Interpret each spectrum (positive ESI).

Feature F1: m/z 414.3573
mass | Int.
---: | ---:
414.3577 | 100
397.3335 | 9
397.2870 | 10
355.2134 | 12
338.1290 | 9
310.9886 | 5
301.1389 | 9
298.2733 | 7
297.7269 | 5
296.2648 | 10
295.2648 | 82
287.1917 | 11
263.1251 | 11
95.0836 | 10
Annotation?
Ion formula C24H48NO4+; adduct and structure open. Estimated probability 0.97. Retention 5.9 min.
Peaks: 414.3577 precursor | 397.3335 C24H45O4+ | 298.2733 C18H36NO2+ | 295.2648 C19H35O2+

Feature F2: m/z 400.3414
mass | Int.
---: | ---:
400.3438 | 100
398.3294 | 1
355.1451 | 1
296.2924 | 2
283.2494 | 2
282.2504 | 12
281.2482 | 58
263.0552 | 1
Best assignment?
Ion C23H46NO4+, likely [M]+ of C23H46NO4; structure open. Estimated probability 0.95. Retention 5.8 min.
Peaks: 400.3438 precursor | 281.2482 C18H33O2+
Ranked candidates for C23H46NO4 [M]+: CCCCCCC=CCCCCCCCC(=O)OCC[N+](C)(CCO)CCO: 0.25 | 2-[(3S)-3-acetyloxyhexadecanoyl]oxyethyl-trimethylazanium, CCCCCCCCCCCCCC(CC(=O)OCC[N+](C)(C)C)OC(C)=O: 0.09 | not listed: 0.66

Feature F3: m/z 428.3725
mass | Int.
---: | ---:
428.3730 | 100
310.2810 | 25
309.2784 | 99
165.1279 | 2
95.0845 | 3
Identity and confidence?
Ion formula C25H50NO4+; adduct and structure open. Estimated probability 0.98. Retention 6.1 min.
Peaks: 428.3730 precursor | 309.2784 C20H37O2+
Ranked candidates for C25H50NO4 [M]+: CCCCCCCCC=CCCCCCCCC(=O)OCC[N+](C)(CCO)CCO: 0.23 | not listed: 0.77

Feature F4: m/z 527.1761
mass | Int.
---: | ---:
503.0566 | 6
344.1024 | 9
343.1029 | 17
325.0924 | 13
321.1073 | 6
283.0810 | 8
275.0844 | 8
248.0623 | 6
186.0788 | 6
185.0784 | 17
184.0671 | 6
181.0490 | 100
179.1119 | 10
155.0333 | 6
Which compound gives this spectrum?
Ion formula C24H31O13+; adduct and structure open. Estimated probability 0.95. Retention 3.4 min.
Peaks: 343.1029 C15H19O9+ | 325.0924 C15H17O8+ | 283.0810 C13H15O7+ | 181.0490 C9H9O4+ | 155.0333 C7H7O4+
Ranked candidates for C24H30O13 [M+H]+: COc1cc(C(=O)OCC2OC(Oc3cc(OC)c(OC)c(OC)c3)C(O)C(O)C2O)cc(OC)c1O: 0.14 | not listed: 0.86

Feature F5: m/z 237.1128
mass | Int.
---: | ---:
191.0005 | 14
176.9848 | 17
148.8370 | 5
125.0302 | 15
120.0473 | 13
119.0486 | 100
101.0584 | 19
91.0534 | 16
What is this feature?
Ion formula C13H17O4+; adduct and structure open. Estimated probability 0.99. Retention 5.5 min.
Peaks: 119.0486 C8H7O+ | 101.0584 C5H9O2+ | 91.0534 C7H7+

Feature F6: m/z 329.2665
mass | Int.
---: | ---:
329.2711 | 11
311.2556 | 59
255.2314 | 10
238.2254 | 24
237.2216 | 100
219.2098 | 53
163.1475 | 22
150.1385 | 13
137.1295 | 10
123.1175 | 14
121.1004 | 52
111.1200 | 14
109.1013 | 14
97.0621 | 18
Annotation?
Ion formula C19H37O4+; adduct and structure open. Estimated probability 1.00. Retention 6.7 min.
Peaks: 329.2711 precursor | 311.2556 C19H35O3+ | 255.2314 C16H31O2+ | 237.2216 C16H29O+ | 219.2098 C16H27+ | 163.1475 C12H19+ | 123.1175 C9H15+ | 121.1004 C9H13+ | 109.1013 C8H13+

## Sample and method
Sample origin: Homo sapiens
Acquired on: maXis
Study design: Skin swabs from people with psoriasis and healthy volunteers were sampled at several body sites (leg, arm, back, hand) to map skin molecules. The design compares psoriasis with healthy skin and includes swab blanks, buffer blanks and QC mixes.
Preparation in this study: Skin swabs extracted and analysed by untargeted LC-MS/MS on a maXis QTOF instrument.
Material: skin swab
Clinical group: psoriasis
Data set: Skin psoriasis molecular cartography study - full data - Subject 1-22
Keywords: Skin, Psoriasis
Repository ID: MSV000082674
